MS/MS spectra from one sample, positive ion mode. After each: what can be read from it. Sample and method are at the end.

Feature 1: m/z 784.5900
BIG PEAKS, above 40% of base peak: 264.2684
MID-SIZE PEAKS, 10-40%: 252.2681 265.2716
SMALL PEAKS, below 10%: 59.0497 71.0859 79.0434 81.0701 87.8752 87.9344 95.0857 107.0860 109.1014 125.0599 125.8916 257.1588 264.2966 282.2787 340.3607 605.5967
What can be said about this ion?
[M+Na]+ of HexCer 36:0;O4, C42H83NO10. Another ion of the same compound would help confirm this. Eluted at 6.3 min.
Peaks:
282.2787 = C18H36NO+
264.2684 = C18H34N+
252.2681 = C17H34N+
95.0857 = C7H11+
81.0701 = C6H9+

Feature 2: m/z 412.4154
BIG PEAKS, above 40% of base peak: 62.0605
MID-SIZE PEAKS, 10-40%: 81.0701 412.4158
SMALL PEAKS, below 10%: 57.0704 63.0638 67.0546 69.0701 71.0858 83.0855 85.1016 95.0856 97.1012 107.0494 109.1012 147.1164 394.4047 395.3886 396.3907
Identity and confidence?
N-acylethanolamine; NAE 24:0; C26H53NO2; [M+H]+. Eluted at 6.4 min.
Peaks:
412.4158 = C26H54NO2+ (precursor)
395.3886 = C26H51O2+ loss of NH3
95.0856 = C7H11+
85.1016 = C6H13+
81.0701 = C6H9+
71.0858 = C5H11+
62.0605 = C2H8NO+
57.0704 = C4H9+

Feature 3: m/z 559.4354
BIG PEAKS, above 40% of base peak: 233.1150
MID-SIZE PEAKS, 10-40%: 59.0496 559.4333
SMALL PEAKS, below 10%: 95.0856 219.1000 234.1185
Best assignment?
No confident match or formula. Eluted at 6.4 min.

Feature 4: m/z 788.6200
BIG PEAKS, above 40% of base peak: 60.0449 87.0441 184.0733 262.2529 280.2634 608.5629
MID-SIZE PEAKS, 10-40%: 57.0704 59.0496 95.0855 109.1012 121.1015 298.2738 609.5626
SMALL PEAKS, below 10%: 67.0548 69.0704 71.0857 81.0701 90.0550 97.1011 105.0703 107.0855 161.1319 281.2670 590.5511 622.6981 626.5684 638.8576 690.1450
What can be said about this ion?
phosphatidylcholine; PC 36:1; C44H86NO8P; [M+H]+. Sum composition; the individual chains are not resolved. Eluted at 6.4 min.
Peaks:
626.5684 = C38H76NO5+ loss of C6H11O3P
609.5626 = C42H73O2+ loss of C2H14NO6P
608.5629 = C38H74NO4+ loss of C6H13O4P
590.5511 = C38H72NO3+ loss of C6H15O5P
298.2738 = C18H36NO2+
280.2634 = C18H34NO+
262.2529 = C18H32N+
184.0733 = C5H15NO4P+
161.1319 = C12H17+
121.1015 = C9H13+
109.1012 = C8H13+
107.0855 = C8H11+
105.0703 = C8H9+
97.1011 = C7H13+
95.0855 = C7H11+
90.0550 = C3H8NO2+
87.0441 = C4H7O2+
81.0701 = C6H9+
71.0857 = C5H11+
69.0704 = C5H9+
67.0548 = C5H7+
60.0449 = C2H6NO+
59.0496 = C3H7O+
57.0704 = C4H9+

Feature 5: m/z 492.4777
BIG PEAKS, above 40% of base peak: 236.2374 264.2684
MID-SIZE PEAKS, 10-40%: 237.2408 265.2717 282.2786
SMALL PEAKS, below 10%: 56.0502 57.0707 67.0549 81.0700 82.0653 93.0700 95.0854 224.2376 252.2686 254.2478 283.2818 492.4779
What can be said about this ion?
[M+H-H2O]+ of Cer 32:1;O2, C32H63NO3 (rule-based lipid annotation). Only the total of carbons and double bonds is known. Eluted at 6.4 min.
Peaks:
492.4779 = C32H62NO2+ (precursor)
282.2786 = C18H36NO+
264.2684 = C18H34N+
254.2478 = C16H32NO+
252.2686 = C17H34N+
236.2374 = C16H30N+
224.2376 = C15H30N+
82.0653 = C5H8N+

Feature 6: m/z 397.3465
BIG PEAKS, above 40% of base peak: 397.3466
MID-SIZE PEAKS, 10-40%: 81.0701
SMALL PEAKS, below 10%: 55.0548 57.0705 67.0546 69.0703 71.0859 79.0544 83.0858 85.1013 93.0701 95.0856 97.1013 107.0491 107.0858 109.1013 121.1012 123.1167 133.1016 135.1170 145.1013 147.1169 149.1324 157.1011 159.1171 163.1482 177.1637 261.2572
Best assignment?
C28H45O+; most likely C28H44O as [M+H]+. No structure assigned. Likely class: Steroids and steroid derivatives. Eluted at 6.5 min.
Possible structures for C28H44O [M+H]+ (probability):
campesta-3,5-dien-7-one, CC(C)C(C)CCC(C)C1CCC2C3C(=O)C=C4C=CCCC4(C)C3CCC12C (0.10)
something else (0.90)
Peaks:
397.3466 = C28H45O+ (precursor)
261.2572 = C19H33+ loss of C9H12O
177.1637 = C13H21+
163.1482 = C12H19+
159.1171 = C12H15+
157.1011 = C12H13+
149.1324 = C11H17+
147.1169 = C11H15+
145.1013 = C11H13+
135.1170 = C10H15+
133.1016 = C10H13+
123.1167 = C9H15+
121.1012 = C9H13+
109.1013 = C8H13+
107.0858 = C8H11+
107.0491 = C7H7O+
97.1013 = C7H13+
95.0856 = C7H11+
93.0701 = C7H9+
85.1013 = C6H13+
83.0858 = C6H11+
81.0701 = C6H9+
79.0544 = C6H7+
71.0859 = C5H11+
69.0703 = C5H9+
67.0546 = C5H7+
57.0705 = C4H9+
55.0548 = C4H7+

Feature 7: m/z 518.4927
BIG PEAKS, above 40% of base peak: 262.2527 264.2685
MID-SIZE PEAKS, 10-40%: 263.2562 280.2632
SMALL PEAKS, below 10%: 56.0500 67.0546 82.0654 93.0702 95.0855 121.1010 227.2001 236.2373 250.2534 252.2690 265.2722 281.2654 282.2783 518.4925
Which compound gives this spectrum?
Fragments are those of a ceramide. Mass fits Cer 34:2;O2, C34H65NO3, as [M+H-H2O]+. Only the total of carbons and double bonds is known. Eluted at 6.5 min.
Peaks:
518.4925 = C34H64NO2+ (precursor)
282.2783 = C18H36NO+
280.2632 = C18H34NO+
264.2685 = C18H34N+
262.2527 = C18H32N+
252.2690 = C17H34N+
250.2534 = C17H32N+
236.2373 = C16H30N+
95.0855 = C7H11+
82.0654 = C5H8N+

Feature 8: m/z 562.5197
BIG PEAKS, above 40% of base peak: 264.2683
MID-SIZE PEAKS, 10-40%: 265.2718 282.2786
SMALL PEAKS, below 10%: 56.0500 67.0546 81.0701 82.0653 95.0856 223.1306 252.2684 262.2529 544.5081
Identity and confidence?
Fragments are those of a ceramide. Mass fits Cer 18:1;O2/18:2, C36H67NO3, as [M+H]+. Eluted at 6.5 min.
Peaks:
282.2786 = C18H36NO+
264.2683 = C18H34N+
252.2684 = C17H34N+
82.0653 = C5H8N+

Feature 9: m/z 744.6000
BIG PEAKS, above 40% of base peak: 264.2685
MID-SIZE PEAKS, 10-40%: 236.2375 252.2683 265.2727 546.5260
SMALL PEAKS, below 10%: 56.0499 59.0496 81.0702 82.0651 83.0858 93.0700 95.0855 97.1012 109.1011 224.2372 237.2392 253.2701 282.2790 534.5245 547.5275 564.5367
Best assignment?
C42H82NO9+; most likely C42H81NO9 as [M+H]+. No structure assigned. Likely class: Sphingolipids. Eluted at 6.6 min.
Peaks:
564.5367 = C36H70NO3+ loss of C6H12O6
546.5260 = C36H68NO2+ loss of C6H14O7
282.2790 = C18H36NO+
264.2685 = C18H34N+
252.2683 = C17H34N+
236.2375 = C16H30N+
95.0855 = C7H11+
59.0496 = C3H7O+

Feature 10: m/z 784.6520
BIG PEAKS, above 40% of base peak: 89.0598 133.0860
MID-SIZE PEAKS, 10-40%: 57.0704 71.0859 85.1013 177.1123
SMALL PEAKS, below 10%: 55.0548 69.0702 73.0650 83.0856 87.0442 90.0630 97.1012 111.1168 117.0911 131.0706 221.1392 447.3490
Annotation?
C42H90NO11+; most likely C42H86O11 as [M+NH4]+. No structure assigned. Eluted at 6.6 min.
Possible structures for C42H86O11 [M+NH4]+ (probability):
CCCCCCCCCCCCCCCCCCCCCCOCCOCCOCCOCCOCCOCCOCCOCCOCCOCCO (0.43)
CCCCCCCCCCCCCCCCCCCCOCC(C)OCC(C)OCCOCCOCCOCCOCCOCCOCCOCCO (in silico) (0.03)
something else (0.54)
Peaks:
117.0911 = C6H13O2+
97.1012 = C7H13+
87.0442 = C4H7O2+
85.1013 = C6H13+
73.0650 = C4H9O+
71.0859 = C5H11+
57.0704 = C4H9+

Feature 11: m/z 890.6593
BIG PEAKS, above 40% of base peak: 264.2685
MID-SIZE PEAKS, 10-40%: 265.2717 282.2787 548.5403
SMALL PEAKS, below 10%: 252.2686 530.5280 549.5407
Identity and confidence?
C48H92NO13+; most likely C48H91NO13 as [M+H]+. No structure assigned. Likely class: Sphingolipids. Eluted at 6.6 min.
Peaks:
548.5403 = C36H70NO2+
282.2787 = C18H36NO+
264.2685 = C18H34N+
252.2686 = C17H34N+

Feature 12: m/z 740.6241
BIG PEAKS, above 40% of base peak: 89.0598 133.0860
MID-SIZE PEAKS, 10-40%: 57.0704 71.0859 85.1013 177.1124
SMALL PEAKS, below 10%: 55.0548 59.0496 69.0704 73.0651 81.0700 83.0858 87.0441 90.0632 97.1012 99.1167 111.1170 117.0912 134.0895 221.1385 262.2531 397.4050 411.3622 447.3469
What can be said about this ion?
C40H86NO10+; most likely C40H82O10 as [M+NH4]+. No structure assigned. Eluted at 6.6 min.
Possible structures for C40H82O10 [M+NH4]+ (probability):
CCCCCCCCCCCCCCCCCCCCCCOCCOCCOCCOCCOCCOCCOCCOCCOCCO (in silico) (0.16)
something else (0.84)
Peaks:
262.2531 = C18H32N+
117.0912 = C6H13O2+
111.1170 = C8H15+
97.1012 = C7H13+
87.0441 = C4H7O2+
85.1013 = C6H13+
83.0858 = C6H11+
73.0651 = C4H9O+
71.0859 = C5H11+
57.0704 = C4H9+

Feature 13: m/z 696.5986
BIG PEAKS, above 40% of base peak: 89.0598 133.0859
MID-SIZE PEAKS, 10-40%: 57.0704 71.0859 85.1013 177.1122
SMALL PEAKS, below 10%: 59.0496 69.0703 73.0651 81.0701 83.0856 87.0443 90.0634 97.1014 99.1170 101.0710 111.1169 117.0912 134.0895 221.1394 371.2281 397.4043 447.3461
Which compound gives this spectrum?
C38H82NO9+; most likely C38H78O9 as [M+NH4]+. No structure assigned. Likely class: Organooxygen compounds. Eluted at 6.6 min.
Possible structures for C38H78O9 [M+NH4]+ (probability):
CCCCCCCCCCCCCCCCCCCCCCOCCOCCOCCOCCOCCOCCOCCOCCO (in silico) (0.18)
something else (0.82)
Peaks:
117.0912 = C6H13O2+
111.1169 = C8H15+
97.1014 = C7H13+
87.0443 = C4H7O2+
85.1013 = C6H13+
83.0856 = C6H11+
73.0651 = C4H9O+
71.0859 = C5H11+
69.0703 = C5H9+
57.0704 = C4H9+

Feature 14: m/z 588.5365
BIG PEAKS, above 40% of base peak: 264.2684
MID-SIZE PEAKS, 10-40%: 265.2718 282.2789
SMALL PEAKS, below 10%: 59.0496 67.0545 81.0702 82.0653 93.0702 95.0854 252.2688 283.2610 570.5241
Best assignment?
C38H70NO3+; most likely C38H69NO3 as [M+H]+. No structure assigned. Likely class: Sphingolipids. Eluted at 6.6 min.
Peaks:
282.2789 = C18H36NO+
264.2684 = C18H34N+
252.2688 = C17H34N+

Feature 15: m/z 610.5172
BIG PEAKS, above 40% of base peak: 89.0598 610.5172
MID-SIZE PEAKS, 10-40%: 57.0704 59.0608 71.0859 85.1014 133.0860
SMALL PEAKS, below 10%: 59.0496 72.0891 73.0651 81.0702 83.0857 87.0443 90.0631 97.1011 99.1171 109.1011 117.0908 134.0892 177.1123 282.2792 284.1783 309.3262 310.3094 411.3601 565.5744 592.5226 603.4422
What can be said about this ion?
[M+Na]+ of Cer 38:4;O2, C38H69NO3. Another ion of the same compound would help confirm this. Eluted at 6.7 min.
Peaks:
610.5172 = C38H69NNaO3+ (precursor)
310.3094 = C20H40NO+
282.2792 = C18H36NO+
117.0908 = C6H13O2+
97.1011 = C7H13+
87.0443 = C4H7O2+
85.1014 = C6H13+
73.0651 = C4H9O+
71.0859 = C5H11+
59.0496 = C3H7O+
57.0704 = C4H9+

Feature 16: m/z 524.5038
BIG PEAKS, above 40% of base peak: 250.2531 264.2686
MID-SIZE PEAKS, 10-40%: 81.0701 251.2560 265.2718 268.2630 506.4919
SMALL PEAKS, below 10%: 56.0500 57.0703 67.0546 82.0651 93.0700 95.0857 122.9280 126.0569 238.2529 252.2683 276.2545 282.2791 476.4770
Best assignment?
ceramide; Cer 33:1;O2; C33H65NO3; [M+H]+. Eluted at 6.7 min.
Peaks:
506.4919 = C33H64NO2+ loss of H2O
282.2791 = C18H36NO+
268.2630 = C17H34NO+
264.2686 = C18H34N+
252.2683 = C17H34N+
250.2531 = C17H32N+
238.2529 = C16H32N+
95.0857 = C7H11+
81.0701 = C6H9+

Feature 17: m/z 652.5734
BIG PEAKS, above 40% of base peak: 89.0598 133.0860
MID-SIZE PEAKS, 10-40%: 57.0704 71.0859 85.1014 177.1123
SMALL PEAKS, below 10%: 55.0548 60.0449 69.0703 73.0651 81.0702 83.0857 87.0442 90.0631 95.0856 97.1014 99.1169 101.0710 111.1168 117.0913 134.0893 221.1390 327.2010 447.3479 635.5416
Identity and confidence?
C36H78NO8+; most likely C36H74O8 as [M+NH4]+. No structure assigned. Likely class: Organooxygen compounds. Eluted at 6.7 min.
Possible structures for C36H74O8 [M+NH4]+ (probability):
CCCCCCCCCCCCCCCCCCCCCCOCCOCCOCCOCCOCCOCCOCCO (in silico) (0.17)
something else (0.83)
Peaks:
327.2010 = C14H31O8+
111.1168 = C8H15+
97.1014 = C7H13+
87.0442 = C4H7O2+
85.1014 = C6H13+
83.0857 = C6H11+
73.0651 = C4H9O+
71.0859 = C5H11+
69.0703 = C5H9+
57.0704 = C4H9+

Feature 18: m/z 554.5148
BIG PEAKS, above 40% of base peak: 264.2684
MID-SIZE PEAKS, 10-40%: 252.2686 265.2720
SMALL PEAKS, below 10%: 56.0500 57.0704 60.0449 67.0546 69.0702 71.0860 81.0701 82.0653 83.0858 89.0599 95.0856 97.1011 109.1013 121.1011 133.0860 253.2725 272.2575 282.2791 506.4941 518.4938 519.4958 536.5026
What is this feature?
C34H68NO4+; most likely C34H67NO4 as [M+H]+. No structure assigned. Eluted at 6.7 min.
Peaks:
518.4938 = C34H64NO2+ loss of 2 H2O
282.2791 = C18H36NO+
264.2684 = C18H34N+
252.2686 = C17H34N+
82.0653 = C5H8N+

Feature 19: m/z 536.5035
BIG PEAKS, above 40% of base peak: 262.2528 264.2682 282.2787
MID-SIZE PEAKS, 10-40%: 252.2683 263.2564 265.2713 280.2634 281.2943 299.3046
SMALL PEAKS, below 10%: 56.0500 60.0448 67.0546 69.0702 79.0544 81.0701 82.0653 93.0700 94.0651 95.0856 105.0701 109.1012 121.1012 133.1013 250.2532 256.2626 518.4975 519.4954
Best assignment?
[M+H]+ of Cer 34:2;O2, C34H65NO3 (rule-based lipid annotation). Sum composition; the individual chains are not resolved. Eluted at 6.7 min.
Peaks:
282.2787 = C18H36NO+
280.2634 = C18H34NO+
264.2682 = C18H34N+
262.2528 = C18H32N+
252.2683 = C17H34N+
250.2532 = C17H32N+
133.1013 = C10H13+
95.0856 = C7H11+
94.0651 = C6H8N+
93.0700 = C7H9+
81.0701 = C6H9+
79.0544 = C6H7+
67.0546 = C5H7+

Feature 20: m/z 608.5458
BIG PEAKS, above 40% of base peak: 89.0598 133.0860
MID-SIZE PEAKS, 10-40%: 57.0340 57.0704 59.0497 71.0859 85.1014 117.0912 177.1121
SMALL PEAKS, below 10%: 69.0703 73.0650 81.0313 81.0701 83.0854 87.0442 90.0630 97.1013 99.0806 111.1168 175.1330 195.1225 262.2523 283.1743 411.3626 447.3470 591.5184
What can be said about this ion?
C34H74NO7+; most likely C34H70O7 as [M+NH4]+. No structure assigned. Eluted at 6.7 min.
Possible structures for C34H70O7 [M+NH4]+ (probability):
CCCCCCCCCCCCCCCCCCCCCCOCCOCCOCCOCCOCCOCCO (in silico) (0.15)
CCCCCCCCCCCCCCCCCCCCCOCC(C)OCCOCCOCCOCCOCCO (in silico) (0.03)
CCCCCCCCCCCCCCCCCCCCOCC(C)OCC(C)OCCOCCOCCOCCO (in silico) (0.03)
something else (0.79)
Peaks:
591.5184 = C34H71O7+ loss of NH3
283.1743 = C12H27O7+
262.2523 = C18H32N+
175.1330 = C9H19O3+
117.0912 = C6H13O2+
111.1168 = C8H15+
97.1013 = C7H13+
87.0442 = C4H7O2+
85.1014 = C6H13+
83.0854 = C6H11+
81.0701 = C6H9+
73.0650 = C4H9O+
71.0859 = C5H11+
59.0497 = C3H7O+
57.0704 = C4H9+
57.0340 = C3H5O+

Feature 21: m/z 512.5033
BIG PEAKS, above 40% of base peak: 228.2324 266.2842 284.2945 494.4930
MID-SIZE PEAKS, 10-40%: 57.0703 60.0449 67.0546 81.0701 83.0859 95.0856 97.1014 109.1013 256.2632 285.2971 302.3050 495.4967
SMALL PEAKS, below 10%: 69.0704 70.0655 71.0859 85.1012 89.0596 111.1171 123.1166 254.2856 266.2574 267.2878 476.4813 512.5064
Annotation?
Level 3: C32H65NO3 | [M+H]+ | Cer 32:0;O2 or isomer. Only the total of carbons and double bonds is known. (ceramide). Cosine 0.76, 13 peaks. Eluted at 6.7 min.
Peaks:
512.5064 = C32H66NO3+ (precursor)
494.4930 = C32H64NO2+ loss of H2O
476.4813 = C32H62NO+ loss of 2 H2O
302.3050 = C18H40NO2+
284.2945 = C18H38NO+
266.2842 = C18H36N+
256.2632 = C16H34NO+
254.2856 = C17H36N+
228.2324 = C14H30NO+
123.1166 = C9H15+
111.1171 = C8H15+
109.1013 = C8H13+
97.1014 = C7H13+
95.0856 = C7H11+

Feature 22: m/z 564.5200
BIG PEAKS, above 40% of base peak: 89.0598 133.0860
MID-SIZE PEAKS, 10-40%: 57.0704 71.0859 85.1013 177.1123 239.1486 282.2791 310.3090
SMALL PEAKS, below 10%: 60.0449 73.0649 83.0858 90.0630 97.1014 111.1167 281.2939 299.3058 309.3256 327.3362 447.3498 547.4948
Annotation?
C32H70NO6+; most likely C32H66O6 as [M+NH4]+. No structure assigned. Likely class: Organooxygen compounds. Eluted at 6.7 min.
Possible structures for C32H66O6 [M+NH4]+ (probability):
2-[2-[2-[2-(2-docosoxyethoxy)ethoxy]ethoxy]ethoxy]ethanol, CCCCCCCCCCCCCCCCCCCCCCOCCOCCOCCOCCOCCO (0.49)
CCCCCCCCCCCCOCCOCCOCCOCCOCCOCCCCCCCCCC (0.04)
something else (0.47)
Peaks:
547.4948 = C32H67O6+ loss of NH3
310.3090 = C20H40NO+
282.2791 = C18H36NO+
239.1486 = C10H23O6+
111.1167 = C8H15+
97.1014 = C7H13+
85.1013 = C6H13+
71.0859 = C5H11+
57.0704 = C4H9+

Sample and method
Organism or sample type: Homo sapiens
Instrument: Q Exactive
Material: feces
Method: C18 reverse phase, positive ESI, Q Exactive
Extract: ethanol-water (9:1)
Time: day 3
